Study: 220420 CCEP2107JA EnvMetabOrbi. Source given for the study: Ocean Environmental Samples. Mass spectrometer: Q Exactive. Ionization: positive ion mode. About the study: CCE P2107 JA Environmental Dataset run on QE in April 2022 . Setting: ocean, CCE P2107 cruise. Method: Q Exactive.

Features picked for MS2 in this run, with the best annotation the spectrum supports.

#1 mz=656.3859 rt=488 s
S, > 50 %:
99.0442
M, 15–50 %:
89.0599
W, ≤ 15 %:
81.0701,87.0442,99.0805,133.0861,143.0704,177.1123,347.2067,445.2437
Likely formula C30H54O14 ([M+NH4]+, ion C30H58NO14+). Class: Carboxylic acids and derivatives.
Peak assignments: 81.0701 C6H9+; 87.0442 C4H7O2+; 89.0599 C4H9O2+; 99.0442 C5H7O2+; 99.0805 C6H11O+; 133.0861 C6H13O3+; 177.1123 C8H17O4+; 347.2067 C17H31O7+

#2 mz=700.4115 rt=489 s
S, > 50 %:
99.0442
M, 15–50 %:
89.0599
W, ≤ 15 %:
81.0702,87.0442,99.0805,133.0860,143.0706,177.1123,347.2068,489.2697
Likely formula C32H58O15 ([M+NH4]+, ion C32H62NO15+). Class: Carboxylic acids and derivatives.
Peak assignments: 87.0442 C4H7O2+; 89.0599 C4H9O2+; 99.0442 C5H7O2+; 99.0805 C6H11O+; 133.0860 C6H13O3+; 143.0706 C7H11O3+; 177.1123 C8H17O4+; 347.2068 C17H31O7+

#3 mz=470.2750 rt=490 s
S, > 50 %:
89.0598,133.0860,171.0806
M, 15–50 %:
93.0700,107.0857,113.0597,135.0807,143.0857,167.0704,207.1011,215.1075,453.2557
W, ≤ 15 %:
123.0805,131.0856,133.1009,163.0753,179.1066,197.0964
Likely formula C24H36O8 ([M+NH4]+, ion C24H40NO8+).
Peak assignments: 89.0598 C4H9O2+; 93.0700 C7H9+; 107.0857 C8H11+; 113.0597 C6H9O2+; 123.0805 C8H11O+; 131.0856 C10H11+; 133.0860 C6H13O3+; 133.1009 C10H13+; 135.0807 C9H11O+; 143.0857 C11H11+; 163.0753 C10H11O2+; 167.0704 C9H11O3+; 171.0806 C12H11O+; 179.1066 C11H15O2+; 197.0964 C14H13O+; 207.1011 C12H15O3+; 215.1075 C14H15O2+

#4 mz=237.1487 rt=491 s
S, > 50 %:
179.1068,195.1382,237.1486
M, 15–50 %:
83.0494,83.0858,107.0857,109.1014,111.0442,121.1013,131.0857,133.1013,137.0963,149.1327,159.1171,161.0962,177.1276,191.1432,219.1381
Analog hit: Dihydroartemisinin | CC1CCC2C(C)C(O)OC3OC4(C)CCC1C32OO4 | [M+H-2H2O]+ | delta -12.0000 | -C. That gives C14H21O3+. The scaffold is a hypothesis.
Peak assignments: 83.0494 C5H7O+; 83.0858 C6H11+; 107.0857 C8H11+; 109.1014 C8H13+; 121.1013 C9H13+; 131.0857 C10H11+; 133.1013 C10H13+; 137.0963 C9H13O+; 149.1327 C11H17+ (C3H4O3 lost); 159.1171 C12H15+ (C2H6O3 lost); 161.0962 C11H13O+ (C3H8O2 lost); 177.1276 C12H17O+ (C2H4O2 lost); 179.1068 C11H15O2+ (C3H6O lost); 191.1432 C13H19O+ (CH2O2 lost); 219.1381 C14H19O2+ (H2O lost); 237.1486 C14H21O3+ (precursor)

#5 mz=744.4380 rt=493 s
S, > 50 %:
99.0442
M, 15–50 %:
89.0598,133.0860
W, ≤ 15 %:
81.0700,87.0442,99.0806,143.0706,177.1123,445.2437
Likely formula C34H62O16 ([M+NH4]+, ion C34H66NO16+).
Peak assignments: 87.0442 C4H7O2+; 89.0598 C4H9O2+; 99.0442 C5H7O2+; 133.0860 C6H13O3+; 143.0706 C7H11O3+

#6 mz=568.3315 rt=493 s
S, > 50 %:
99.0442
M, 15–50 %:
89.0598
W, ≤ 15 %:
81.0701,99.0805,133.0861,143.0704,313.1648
Likely formula C26H46O12 ([M+NH4]+, ion C26H50NO12+).
Peak assignments: 81.0701 C6H9+; 89.0598 C4H9O2+; 99.0442 C5H7O2+; 99.0805 C6H11O+; 133.0861 C6H13O3+

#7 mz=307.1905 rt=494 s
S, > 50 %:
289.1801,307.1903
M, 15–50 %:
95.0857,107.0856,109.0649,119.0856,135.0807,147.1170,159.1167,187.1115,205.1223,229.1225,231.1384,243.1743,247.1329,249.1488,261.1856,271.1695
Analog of parthenolide (C=C1C(=O)OC2C1CCC(C)=CCCC1(C)OC21); mass difference +58.0419, +C3H6O. That gives C18H26O4 ([M+H]+). The link is tentative.
Peak assignments: 95.0857 C7H11+; 107.0856 C8H11+; 109.0649 C7H9O+; 119.0856 C9H11+; 147.1170 C11H15+; 159.1167 C12H15+; 187.1115 C13H15O+; 205.1223 C13H17O2+; 229.1225 C15H17O2+ (C3H10O2 lost); 231.1384 C15H19O2+ (C3H8O2 lost); 243.1743 C17H23O+ (CH2O2 + H2O lost); 247.1329 C15H19O3+ (C3H8O lost); 249.1488 C15H21O3+ (C3H6O lost); 261.1856 C17H25O2+ (CH2O2 lost); 271.1695 C18H23O2+ (2 H2O lost); 289.1801 C18H25O3+ (H2O lost); 307.1903 C18H27O4+ (precursor)

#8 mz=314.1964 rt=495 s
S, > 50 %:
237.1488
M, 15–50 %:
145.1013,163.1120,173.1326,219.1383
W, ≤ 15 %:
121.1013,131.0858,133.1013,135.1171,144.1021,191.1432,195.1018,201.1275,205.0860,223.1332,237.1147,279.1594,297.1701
Composition C16H28NO5+; not identified further.
Peak assignments: 121.1013 C9H13+; 131.0858 C10H11+; 133.1013 C10H13+; 135.1171 C10H15+; 145.1013 C11H13+; 163.1120 C11H15O+; 173.1326 C13H17+; 191.1432 C13H19O+; 195.1018 C11H15O3+; 201.1275 C14H17O+; 219.1383 C14H19O2+ (C2H9NO3 lost); 223.1332 C13H19O3+ (C3H9NO2 lost); 237.1488 C14H21O3+ (C2H7NO2 lost); 279.1594 C16H23O4+ (H2O + NH3 lost); 297.1701 C16H25O5+ (NH3 lost)

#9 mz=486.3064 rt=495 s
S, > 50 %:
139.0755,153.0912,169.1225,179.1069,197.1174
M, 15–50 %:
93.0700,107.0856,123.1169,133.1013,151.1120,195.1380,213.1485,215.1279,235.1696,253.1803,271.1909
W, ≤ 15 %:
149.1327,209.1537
Composition C25H44NO8+; not identified further.
Peak assignments: 93.0700 C7H9+; 107.0856 C8H11+; 123.1169 C9H15+; 133.1013 C10H13+; 139.0755 C8H11O2+; 149.1327 C11H17+; 151.1120 C10H15O+; 153.0912 C9H13O2+; 169.1225 C10H17O2+; 179.1069 C11H15O2+; 195.1380 C12H19O2+; 197.1174 C11H17O3+; 209.1537 C13H21O2+; 213.1485 C12H21O3+; 215.1279 C11H19O4+; 235.1696 C15H23O2+; 253.1803 C15H25O3+; 271.1909 C15H27O4+

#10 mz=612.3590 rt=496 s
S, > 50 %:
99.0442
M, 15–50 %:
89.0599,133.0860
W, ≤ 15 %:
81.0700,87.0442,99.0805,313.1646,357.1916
Likely formula C28H50O13 ([M+NH4]+, ion C28H54NO13+). Class: Carboxylic acids and derivatives.
Peak assignments: 81.0700 C6H9+; 87.0442 C4H7O2+; 89.0599 C4H9O2+; 99.0442 C5H7O2+; 99.0805 C6H11O+; 133.0860 C6H13O3+

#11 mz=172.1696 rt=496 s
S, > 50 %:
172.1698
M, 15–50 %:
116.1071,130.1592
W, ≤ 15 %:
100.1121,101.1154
Likely formula C10H21NO ([M+H]+, ion C10H22NO+). Class: Carboxylic acids and derivatives.
Peak assignments: 100.1121 C6H14N+ (C4H8O lost); 116.1071 C6H14NO+ (C4H8 lost); 130.1592 C8H20N+ (C2H2O lost); 172.1698 C10H22NO+ (precursor)
Structure candidates for C10H21NO [M+H]+, most likely first: N,N-Dibutylacetamide, CCCCN(CCCC)C(C)=O: 0.29; something else: 0.71

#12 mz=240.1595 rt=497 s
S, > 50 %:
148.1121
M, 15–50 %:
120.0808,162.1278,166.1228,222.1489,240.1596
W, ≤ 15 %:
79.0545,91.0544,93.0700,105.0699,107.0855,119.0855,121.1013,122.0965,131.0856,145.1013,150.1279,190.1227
Composition C13H22NO3+; not identified further.
Peak assignments: 79.0545 C6H7+; 91.0544 C7H7+; 93.0700 C7H9+; 105.0699 C8H9+; 107.0855 C8H11+; 119.0855 C9H11+; 120.0808 C8H10N+; 121.1013 C9H13+; 122.0965 C8H12N+; 131.0856 C10H11+; 145.1013 C11H13+ (C2H9NO3 lost); 148.1121 C10H14N+ (C3H8O3 lost); 150.1279 C10H16N+ (C3H6O3 lost); 162.1278 C11H16N+ (C2H6O3 lost); 166.1228 C10H16NO+ (C3H6O2 lost); 190.1227 C12H16NO+ (CH6O2 lost); 222.1489 C13H20NO2+ (H2O lost); 240.1596 C13H22NO3+ (precursor)

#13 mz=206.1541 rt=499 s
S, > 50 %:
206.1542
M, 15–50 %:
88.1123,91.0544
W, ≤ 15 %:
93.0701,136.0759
Likely formula C13H19NO ([M+H]+, ion C13H20NO+). Class: Benzene and substituted derivatives.
Peak assignments: 88.1123 C5H14N+; 91.0544 C7H7+; 93.0701 C7H9+; 136.0759 C8H10NO+ (C5H10 lost); 206.1542 C13H20NO+ (precursor)
Structure candidates for C13H19NO [M+H]+, most likely first: N-pentyl-2-phenylacetamide, CCCCCNC(=O)Cc1ccccc1: 0.09; N-(2-methylbutyl)-2-phenylacetamide, CCC(C)CNC(=O)Cc1ccccc1: 0.07; something else: 0.84

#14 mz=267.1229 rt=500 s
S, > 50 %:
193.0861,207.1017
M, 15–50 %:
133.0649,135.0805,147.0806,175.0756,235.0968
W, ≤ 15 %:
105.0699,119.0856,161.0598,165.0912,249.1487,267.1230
Composition C14H19O5+; not identified further.
Peak assignments: 119.0856 C9H11+; 133.0649 C9H9O+; 135.0805 C9H11O+; 147.0806 C10H11O+; 161.0598 C10H9O2+; 165.0912 C10H13O2+; 175.0756 C11H11O2+ (C3H8O3 lost); 193.0861 C11H13O3+ (C3H6O2 lost); 207.1017 C12H15O3+ (C2H4O2 lost); 235.0968 C13H15O4+ (CH4O lost); 267.1230 C14H19O5+ (precursor)

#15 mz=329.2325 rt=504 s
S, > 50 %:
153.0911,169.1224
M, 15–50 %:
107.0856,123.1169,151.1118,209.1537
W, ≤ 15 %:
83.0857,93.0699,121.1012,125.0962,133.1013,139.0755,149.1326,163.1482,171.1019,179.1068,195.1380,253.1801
Composition C18H33O5+; not identified further.
Peak assignments: 83.0857 C6H11+; 93.0699 C7H9+; 107.0856 C8H11+; 121.1012 C9H13+; 123.1169 C9H15+; 125.0962 C8H13O+; 133.1013 C10H13+; 139.0755 C8H11O2+; 149.1326 C11H17+; 151.1118 C10H15O+; 153.0911 C9H13O2+; 163.1482 C12H19+; 169.1224 C10H17O2+; 171.1019 C9H15O3+; 179.1068 C11H15O2+; 195.1380 C12H19O2+; 209.1537 C13H21O2+; 253.1801 C15H25O3+ (C3H8O2 lost)

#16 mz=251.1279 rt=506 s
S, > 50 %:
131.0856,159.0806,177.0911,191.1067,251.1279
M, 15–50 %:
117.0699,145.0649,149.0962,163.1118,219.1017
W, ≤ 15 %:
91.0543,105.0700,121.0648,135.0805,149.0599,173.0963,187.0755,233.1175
Composition C14H19O4+; not identified further.
Peak assignments: 91.0543 C7H7+; 105.0700 C8H9+; 117.0699 C9H9+; 121.0648 C8H9O+; 131.0856 C10H11+; 135.0805 C9H11O+; 145.0649 C10H9O+; 149.0599 C9H9O2+; 149.0962 C10H13O+; 159.0806 C11H11O+ (C3H8O3 lost); 163.1118 C11H15O+ (C3H4O3 lost); 173.0963 C12H13O+ (C2H6O3 lost); 177.0911 C11H13O2+ (C3H6O2 lost); 187.0755 C12H11O2+ (C2H8O2 lost); 191.1067 C12H15O2+ (C2H4O2 lost); 219.1017 C13H15O3+ (CH4O lost); 233.1175 C14H17O3+ (H2O lost); 251.1279 C14H19O4+ (precursor)

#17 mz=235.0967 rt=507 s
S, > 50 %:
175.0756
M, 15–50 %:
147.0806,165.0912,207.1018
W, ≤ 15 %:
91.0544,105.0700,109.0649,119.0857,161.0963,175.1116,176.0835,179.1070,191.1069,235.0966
Composition C13H15O4+; not identified further.
Peak assignments: 91.0544 C7H7+; 109.0649 C7H9O+; 119.0857 C9H11+; 147.0806 C10H11O+ (C3H4O3 lost); 165.0912 C10H13O2+ (C3H2O2 lost); 175.0756 C11H11O2+ (C2H4O2 lost); 191.1069 C12H15O2+ (CO2 lost); 207.1018 C12H15O3+ (CO lost); 235.0966 C13H15O4+ (precursor)

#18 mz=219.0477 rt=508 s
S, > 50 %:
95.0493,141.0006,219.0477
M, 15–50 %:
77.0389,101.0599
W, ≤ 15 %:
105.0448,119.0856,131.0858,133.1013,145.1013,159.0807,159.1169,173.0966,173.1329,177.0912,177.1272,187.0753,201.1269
Best structure, with high confidence: Diphenylsulfone, O=S(=O)(c1ccccc1)c1ccccc1 (C12H10O2S, [M+H]+). Class: Benzene and substituted derivatives.
Peak assignments: 77.0389 C6H5+ phenyl; 95.0493 C6H7O+; 119.0856 C9H11+ (C3O2S lost); 131.0858 C10H11+ (C2O2S lost); 141.0006 C6H5O2S+ (*S(=O)(=O)c1ccccc1); 159.0807 C11H11O+ (COS lost); 219.0477 C12H11O2S+ (precursor)
Structure candidates for C12H10O2S [M+H]+, most likely first: Diphenylsulfone, O=S(=O)(c1ccccc1)c1ccccc1: 0.91; something else: 0.09

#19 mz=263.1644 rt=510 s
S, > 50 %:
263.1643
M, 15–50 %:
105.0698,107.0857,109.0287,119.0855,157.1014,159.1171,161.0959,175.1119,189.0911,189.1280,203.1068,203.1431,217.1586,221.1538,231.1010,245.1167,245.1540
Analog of parthenolide (C=C1C(=O)OC2C1CCC(C)=CCCC1(C)OC21); mass difference +14.0157, +CH2. So [M+H]+ of C16H22O3. The link is tentative.
Peak assignments: 105.0698 C8H9+; 107.0857 C8H11+; 119.0855 C9H11+; 157.1014 C12H13+; 159.1171 C12H15+; 161.0959 C11H13O+; 175.1119 C12H15O+ (C4H8O2 lost); 189.0911 C12H13O2+ (C4H10O lost); 189.1280 C13H17O+ (C3H6O2 lost); 203.1068 C13H15O2+ (C3H8O lost); 203.1431 C14H19O+ (C2H4O2 lost); 217.1586 C15H21O+ (CH2O2 lost); 245.1540 C16H21O2+ (H2O lost); 263.1643 C16H23O3+ (precursor)

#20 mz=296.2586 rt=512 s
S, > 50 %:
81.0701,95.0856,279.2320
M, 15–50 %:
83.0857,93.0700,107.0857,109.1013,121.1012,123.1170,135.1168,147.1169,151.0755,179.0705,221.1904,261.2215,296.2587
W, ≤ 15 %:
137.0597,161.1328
Composition C18H34NO2+; not identified further.
Peak assignments: 81.0701 C6H9+; 83.0857 C6H11+; 93.0700 C7H9+; 95.0856 C7H11+; 107.0857 C8H11+; 109.1013 C8H13+; 121.1012 C9H13+; 123.1170 C9H15+; 135.1168 C10H15+; 137.0597 C8H9O2+; 147.1169 C11H15+; 151.0755 C9H11O2+; 161.1328 C12H17+; 221.1904 C15H25O+ (C3H9NO lost); 261.2215 C18H29O+ (H2O + NH3 lost); 279.2320 C18H31O2+ (NH3 lost); 296.2587 C18H34NO2+ (precursor)
